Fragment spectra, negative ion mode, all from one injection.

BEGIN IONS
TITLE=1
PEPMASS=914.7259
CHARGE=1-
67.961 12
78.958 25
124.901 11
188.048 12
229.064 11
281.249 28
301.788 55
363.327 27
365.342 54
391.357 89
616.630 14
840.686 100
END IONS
Ion C52H101NO9P-, likely [M+CH3COO]- of C50H98NO7P; structure open. RT 493 s. Collision energy 40.
Annotated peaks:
  78.958 = O3P-
  188.048 = C7H11NO3P-
  281.249 = C18H33O2-
  363.327 = C24H43O2-
  365.342 = C24H45O2-
  391.357 = C26H47O2-
  840.686 = C49H95NO7P- (loss of C3H6O2)

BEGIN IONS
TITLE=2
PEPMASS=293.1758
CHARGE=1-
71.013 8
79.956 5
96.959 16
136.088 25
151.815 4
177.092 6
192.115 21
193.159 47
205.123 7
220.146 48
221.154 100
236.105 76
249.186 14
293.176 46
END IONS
Formula only (level 4): ion C17H25O4-; adduct uncertain. RT 479 s. Collision energy 40.
Annotated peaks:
  136.088 = C9H12O-•
  177.092 = C11H13O2- (loss of C6H12O2)
  192.115 = C12H16O2-•
  193.159 = C13H21O- (loss of C4H4O3)
  205.123 = C13H17O2- (loss of C4H8O2)
  220.146 = C14H20O2-•
  221.154 = C14H21O2- (loss of C3H4O2)
  236.105 = C13H16O4-•
  249.186 = C16H25O2- (loss of CO2)
  293.176 = C17H25O4- (precursor)

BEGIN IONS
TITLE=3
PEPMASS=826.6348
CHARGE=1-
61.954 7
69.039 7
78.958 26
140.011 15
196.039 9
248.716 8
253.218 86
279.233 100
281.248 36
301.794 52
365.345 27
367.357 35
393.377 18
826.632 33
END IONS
Level 3: PE 18:2_24:0 | C47H90NO8P | [M-H]-. RT 490 s. Collision energy 40.
Annotated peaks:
  78.958 = O3P-
  140.011 = C2H7NO4P-
  253.218 = C16H29O2-
  279.233 = C18H31O2-
  281.248 = C18H33O2-
  367.357 = C24H47O2-
  826.632 = C47H89NO8P- (precursor)

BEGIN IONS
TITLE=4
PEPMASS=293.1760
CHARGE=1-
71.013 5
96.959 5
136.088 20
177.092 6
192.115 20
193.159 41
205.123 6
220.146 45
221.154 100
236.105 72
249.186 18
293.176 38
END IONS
Level 4: C17H25O4-. RT 466 s. Collision energy 40.
Annotated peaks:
  136.088 = C9H12O-•
  177.092 = C11H13O2- (loss of C6H12O2)
  192.115 = C12H16O2-•
  193.159 = C13H21O- (loss of C4H4O3)
  205.123 = C13H17O2- (loss of C4H8O2)
  220.146 = C14H20O2-•
  221.154 = C14H21O2- (loss of C3H4O2)
  236.105 = C13H16O4-•
  249.186 = C16H25O2- (loss of CO2)
  293.176 = C17H25O4- (precursor)

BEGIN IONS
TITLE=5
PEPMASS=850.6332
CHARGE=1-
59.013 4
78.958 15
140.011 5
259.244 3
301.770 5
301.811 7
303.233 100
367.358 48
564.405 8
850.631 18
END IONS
phosphatidylethanolamine; PE 20:4_24:0; C49H90NO8P; [M-H]-. Double-bond positions are not determined. RT 481 s. Collision energy 40.
Annotated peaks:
  140.011 = C2H7NO4P-
  303.233 = C20H31O2-
  367.358 = C24H47O2-
  564.405 = C29H59NO7P-
  850.631 = C49H89NO8P- (precursor)

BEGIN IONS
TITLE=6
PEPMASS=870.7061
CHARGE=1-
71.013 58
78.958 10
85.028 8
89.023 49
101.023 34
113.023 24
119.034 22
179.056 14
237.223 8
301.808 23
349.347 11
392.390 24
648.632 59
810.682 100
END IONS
[M+CH3COO]- of HexCer 42:1;O2, C48H93NO8. RT 479 s. Collision energy 40.
Annotated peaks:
  101.023 = C4H5O3-
  113.023 = C5H5O3-
  119.034 = C4H7O4-
  179.056 = C6H11O6-
  237.223 = C16H29O-
  349.347 = C24H45O-
  392.390 = C26H50NO-
  810.682 = C48H92NO8- (loss of C2H4O2)

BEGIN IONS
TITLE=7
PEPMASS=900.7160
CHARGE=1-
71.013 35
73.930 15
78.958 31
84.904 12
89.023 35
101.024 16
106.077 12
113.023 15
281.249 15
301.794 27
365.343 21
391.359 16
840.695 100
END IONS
Composition C51H98NO11-; not identified further. RT 488 s. Collision energy 40.
Annotated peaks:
  71.013 = C3H3O2-
  101.024 = C4H5O3-
  113.023 = C5H5O3-
  365.343 = C24H45O2-
  391.359 = C26H47O2-
  840.695 = C49H94NO9- (loss of C2H4O2)

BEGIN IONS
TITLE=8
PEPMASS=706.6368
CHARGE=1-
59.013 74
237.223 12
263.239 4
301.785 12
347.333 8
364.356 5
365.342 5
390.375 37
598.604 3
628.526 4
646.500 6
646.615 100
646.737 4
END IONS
Composition C44H84NO5-; not identified further. RT 477 s. Collision energy 40.
Annotated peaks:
  237.223 = C16H29O-
  365.342 = C24H45O2-
  390.375 = C26H48NO-
  646.615 = C42H80NO3- (loss of C2H4O2)

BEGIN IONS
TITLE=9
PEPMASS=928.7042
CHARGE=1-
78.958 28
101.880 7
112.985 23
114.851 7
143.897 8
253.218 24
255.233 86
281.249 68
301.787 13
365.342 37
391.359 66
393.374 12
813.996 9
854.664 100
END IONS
phosphatidylcholine; PC 42:2; C50H96NO8P; [M+CH3COO]-. RT 467 s. Collision energy 40.
Annotated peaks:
  253.218 = C16H29O2-
  255.233 = C16H31O2-
  365.342 = C24H45O2-
  391.359 = C26H47O2-
  393.374 = C26H49O2-
  854.664 = C49H93NO8P- (loss of C3H6O2)

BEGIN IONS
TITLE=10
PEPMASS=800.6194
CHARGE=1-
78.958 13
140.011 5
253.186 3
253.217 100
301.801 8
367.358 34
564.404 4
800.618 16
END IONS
Fragments are those of a phosphatidylethanolamine. Mass fits PE 16:1_24:0, C45H88NO8P, as [M-H]-. RT 491 s. Collision energy 40.
Annotated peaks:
  253.217 = C16H29O2-
  367.358 = C24H47O2-
  564.404 = C29H59NO7P-
  800.618 = C45H87NO8P- (precursor)

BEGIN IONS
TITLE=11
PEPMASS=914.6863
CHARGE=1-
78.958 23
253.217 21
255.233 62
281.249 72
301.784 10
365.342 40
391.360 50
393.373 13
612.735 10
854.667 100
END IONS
Level 3: PC 42:2 | C50H96NO8P | [M+HCOO]-. RT 468 s. Collision energy 40.
Annotated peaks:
  78.958 = O3P-
  253.217 = C16H29O2-
  255.233 = C16H31O2-
  281.249 = C18H33O2-
  365.342 = C24H45O2-
  393.373 = C26H49O2-

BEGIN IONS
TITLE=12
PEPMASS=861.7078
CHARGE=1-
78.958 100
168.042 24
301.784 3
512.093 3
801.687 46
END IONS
sphingomyelin; SM 42:0;O2; C47H97N2O6P; [M+HCOO]-. RT 484 s. Collision energy 40.
Annotated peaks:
  168.042 = C4H11NO4P-
  801.687 = C46H94N2O6P- (loss of C2H4O2)

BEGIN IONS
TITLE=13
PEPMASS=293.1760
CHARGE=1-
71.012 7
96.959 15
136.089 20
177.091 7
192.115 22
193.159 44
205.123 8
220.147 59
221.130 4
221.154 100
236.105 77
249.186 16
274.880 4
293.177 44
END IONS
The ion is best explained as C17H25O4-. RT 494 s. Collision energy 40.
Annotated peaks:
  136.089 = C9H12O-•
  177.091 = C11H13O2- (loss of C6H12O2)
  192.115 = C12H16O2-•
  193.159 = C13H21O- (loss of C4H4O3)
  205.123 = C13H17O2- (loss of C4H8O2)
  220.147 = C14H20O2-•
  221.154 = C14H21O2- (loss of C3H4O2)
  236.105 = C13H16O4-•
  249.186 = C16H25O2- (loss of CO2)
  293.177 = C17H25O4- (precursor)

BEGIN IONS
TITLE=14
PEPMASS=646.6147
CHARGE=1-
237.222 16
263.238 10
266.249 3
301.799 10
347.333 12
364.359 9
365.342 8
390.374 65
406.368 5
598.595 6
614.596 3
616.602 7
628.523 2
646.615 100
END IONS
Composition C42H80NO3-; not identified further. Likely class: Sphingolipids. RT 479 s. Collision energy 40.
Annotated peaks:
  237.222 = C16H29O-
  263.238 = C18H31O-
  266.249 = C17H32NO-
  347.333 = C24H43O-
  364.359 = C24H46NO-
  365.342 = C24H45O2-
  390.374 = C26H48NO-
  406.368 = C26H48NO2-
  616.602 = C41H78NO2- (loss of CH2O)
  646.615 = C42H80NO3- (precursor)

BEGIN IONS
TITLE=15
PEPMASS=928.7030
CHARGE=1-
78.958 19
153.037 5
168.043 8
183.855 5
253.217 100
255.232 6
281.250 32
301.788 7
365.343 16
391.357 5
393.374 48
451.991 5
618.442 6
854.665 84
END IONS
Fragments are those of a phosphatidylcholine. Mass fits PC 16:1_26:1, C50H96NO8P, as [M+CH3COO]-. Double-bond positions are not determined. RT 477 s. Collision energy 40.
Annotated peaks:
  168.043 = C4H11NO4P-
  253.217 = C16H29O2-
  255.232 = C16H31O2-
  365.343 = C24H45O2-
  391.357 = C26H47O2-
  393.374 = C26H49O2-
  854.665 = C49H93NO8P- (loss of C3H6O2)

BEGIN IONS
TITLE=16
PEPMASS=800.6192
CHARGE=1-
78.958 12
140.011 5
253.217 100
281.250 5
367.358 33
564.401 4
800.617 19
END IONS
[M-H]- of PE 16:1_24:0, C45H88NO8P (rule-based lipid annotation). RT 487 s. Collision energy 40.
Annotated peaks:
  140.011 = C2H7NO4P-
  253.217 = C16H29O2-
  367.358 = C24H47O2-
  800.617 = C45H87NO8P- (precursor)

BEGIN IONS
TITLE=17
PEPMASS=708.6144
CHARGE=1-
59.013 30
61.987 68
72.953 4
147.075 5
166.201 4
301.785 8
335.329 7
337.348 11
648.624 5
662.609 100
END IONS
Composition C43H82NO6-; not identified further. RT 467 s. Collision energy 40.
Annotated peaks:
  337.348 = C23H45O-
  662.609 = C42H80NO4- (loss of CH2O2)

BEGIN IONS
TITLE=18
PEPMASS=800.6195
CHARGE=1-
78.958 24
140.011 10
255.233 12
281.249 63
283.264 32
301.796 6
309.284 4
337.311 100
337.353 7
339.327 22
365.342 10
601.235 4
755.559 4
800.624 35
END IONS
Lipid: PE 40:1 (C45H88NO8P, [M-H]-). RT 478 s. Collision energy 40.
Annotated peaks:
  140.011 = C2H7NO4P-
  255.233 = C16H31O2-
  281.249 = C18H33O2-
  283.264 = C18H35O2-
  337.311 = C22H41O2-
  339.327 = C22H43O2-
  365.342 = C24H45O2-
  755.559 = C43H80O8P- (loss of C2H7N)
  800.624 = C45H87NO8P- (precursor)

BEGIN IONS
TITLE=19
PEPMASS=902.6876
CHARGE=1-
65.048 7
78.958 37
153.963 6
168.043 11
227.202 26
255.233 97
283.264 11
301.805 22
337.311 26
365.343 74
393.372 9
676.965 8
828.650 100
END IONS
Lipid: PC 16:0_24:1 (C48H94NO8P, [M+CH3COO]-). RT 468 s. Collision energy 40.
Annotated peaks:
  78.958 = O3P-
  168.043 = C4H11NO4P-
  227.202 = C14H27O2-
  255.233 = C16H31O2-
  283.264 = C18H35O2-
  337.311 = C22H41O2-
  365.343 = C24H45O2-
  828.650 = C47H91NO8P- (loss of C3H6O2)

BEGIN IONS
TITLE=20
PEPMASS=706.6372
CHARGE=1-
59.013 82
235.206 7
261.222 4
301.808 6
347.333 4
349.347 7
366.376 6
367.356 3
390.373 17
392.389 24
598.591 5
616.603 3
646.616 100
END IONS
Composition C44H84NO5-; not identified further. Likely class: Sphingolipids. RT 486 s. Collision energy 40.
Annotated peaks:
  235.206 = C16H27O-
  261.222 = C18H29O-
  349.347 = C24H45O-
  390.373 = C26H48NO-
  392.389 = C26H50NO-
  598.591 = C41H76NO- (loss of C3H8O4)
  646.616 = C42H80NO3- (loss of C2H4O2)

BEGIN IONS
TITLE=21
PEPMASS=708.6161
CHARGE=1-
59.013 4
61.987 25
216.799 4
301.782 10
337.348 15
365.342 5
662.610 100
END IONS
Composition C43H82NO6-; not identified further. Likely class: Fatty Acyls. RT 471 s. Collision energy 40.
Annotated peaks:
  337.348 = C23H45O-
  365.342 = C24H45O2-
  662.610 = C42H80NO4- (loss of CH2O2)

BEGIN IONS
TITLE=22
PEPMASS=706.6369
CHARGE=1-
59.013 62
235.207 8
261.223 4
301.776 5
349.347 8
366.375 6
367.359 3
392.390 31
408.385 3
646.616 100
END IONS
Composition C44H84NO5-; not identified further. RT 490 s. Collision energy 40.
Annotated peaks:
  235.207 = C16H27O-
  261.223 = C18H29O-
  349.347 = C24H45O-
  366.375 = C24H48NO-
  392.390 = C26H50NO-
  646.616 = C42H80NO3- (loss of C2H4O2)

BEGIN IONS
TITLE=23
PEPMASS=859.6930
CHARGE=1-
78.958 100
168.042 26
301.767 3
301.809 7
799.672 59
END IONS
Fragments are those of a sphingomyelin. Mass fits SM 42:1;O2, C47H95N2O6P, as [M+HCOO]-. RT 473 s. Collision energy 40.
Annotated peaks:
  168.042 = C4H11NO4P-
  799.672 = C46H92N2O6P- (loss of C2H4O2)

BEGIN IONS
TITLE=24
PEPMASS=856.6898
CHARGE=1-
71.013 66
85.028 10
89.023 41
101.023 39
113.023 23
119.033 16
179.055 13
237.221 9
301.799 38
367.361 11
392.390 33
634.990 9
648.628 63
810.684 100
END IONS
Composition C49H94NO10-; not identified further. RT 479 s. Collision energy 40.
Annotated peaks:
  101.023 = C4H5O3-
  113.023 = C5H5O3-
  179.055 = C6H11O6-
  392.390 = C26H50NO-
  648.628 = C42H82NO3-
  810.684 = C48H92NO8- (loss of CH2O2)

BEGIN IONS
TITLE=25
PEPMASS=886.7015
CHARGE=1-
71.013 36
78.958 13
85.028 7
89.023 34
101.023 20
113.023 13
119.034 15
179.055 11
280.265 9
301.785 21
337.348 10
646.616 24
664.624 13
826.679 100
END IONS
Composition C50H96NO11-; not identified further. Likely class: Sphingolipids. RT 475 s. Collision energy 40.
Annotated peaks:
  119.034 = C4H7O4-
  280.265 = C18H34NO-
  337.348 = C23H45O-
  646.616 = C42H80NO3-
  664.624 = C42H82NO4-
  826.679 = C48H92NO9- (loss of C2H4O2)

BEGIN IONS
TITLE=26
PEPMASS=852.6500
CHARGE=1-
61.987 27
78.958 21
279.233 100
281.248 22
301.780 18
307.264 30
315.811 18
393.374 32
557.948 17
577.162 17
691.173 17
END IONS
Composition C49H91NO8P-; not identified further. Likely class: Glycerophospholipids. RT 490 s. Collision energy 40.
Annotated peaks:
  279.233 = C18H31O2-
  281.248 = C18H33O2-
  307.264 = C20H35O2-
  393.374 = C26H49O2-

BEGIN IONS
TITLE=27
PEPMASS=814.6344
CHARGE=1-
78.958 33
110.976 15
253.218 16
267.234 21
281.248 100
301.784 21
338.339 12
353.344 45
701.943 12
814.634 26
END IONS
Ion C46H89NO8P-, likely [M-H]- of C46H90NO8P; structure open. Likely class: Glycerophospholipids. RT 498 s. Collision energy 40.
Annotated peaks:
  78.958 = O3P-
  253.218 = C16H29O2-
  267.234 = C17H31O2-
  281.248 = C18H33O2-
  814.634 = C46H89NO8P- (precursor)

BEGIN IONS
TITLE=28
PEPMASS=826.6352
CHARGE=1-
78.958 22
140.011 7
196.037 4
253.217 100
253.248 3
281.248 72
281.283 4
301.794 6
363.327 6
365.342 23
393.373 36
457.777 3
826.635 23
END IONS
PE 42:2, C47H90NO8P, [M-H]-; phosphatidylethanolamine by its class-specific fragments. Sum composition; the individual chains are not resolved. RT 485 s. Collision energy 40.
Annotated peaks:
  140.011 = C2H7NO4P-
  253.217 = C16H29O2-
  281.248 = C18H33O2-
  363.327 = C24H43O2-
  365.342 = C24H45O2-
  393.373 = C26H49O2-
  826.635 = C47H89NO8P- (precursor)

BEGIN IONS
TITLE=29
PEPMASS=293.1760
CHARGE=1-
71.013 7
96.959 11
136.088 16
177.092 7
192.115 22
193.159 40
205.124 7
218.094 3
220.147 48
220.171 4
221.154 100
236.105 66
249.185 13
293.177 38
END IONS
Precursor ion composition C17H25O4-; no structure assigned. RT 475 s. Collision energy 40.
Annotated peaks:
  71.013 = C3H3O2-
  177.092 = C11H13O2- (loss of C6H12O2)
  192.115 = C12H16O2-•
  193.159 = C13H21O- (loss of C4H4O3)
  205.124 = C13H17O2- (loss of C4H8O2)
  220.147 = C14H20O2-•
  221.154 = C14H21O2- (loss of C3H4O2)
  236.105 = C13H16O4-•
  249.185 = C16H25O2- (loss of CO2)
  293.177 = C17H25O4- (precursor)

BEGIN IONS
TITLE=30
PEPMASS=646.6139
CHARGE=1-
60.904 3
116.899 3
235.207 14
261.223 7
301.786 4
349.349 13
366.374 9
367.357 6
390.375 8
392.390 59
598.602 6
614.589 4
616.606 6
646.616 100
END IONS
Composition C42H80NO3-; not identified further. RT 488 s. Collision energy 40.
Annotated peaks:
  235.207 = C16H27O-
  261.223 = C18H29O-
  366.374 = C24H48NO-
  367.357 = C24H47O2-
  390.375 = C26H48NO-
  392.390 = C26H50NO-
  614.589 = C41H76NO2- (loss of CH4O)
  646.616 = C42H80NO3- (precursor)

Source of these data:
Sample origin: Homo sapiens
Acquired on: Thermo Q Exactive HF hybrid Orbitrap
Material: A549 cells
Time: 4 days
Treatment: mock infection (DMEM only)
Strain: A549
Data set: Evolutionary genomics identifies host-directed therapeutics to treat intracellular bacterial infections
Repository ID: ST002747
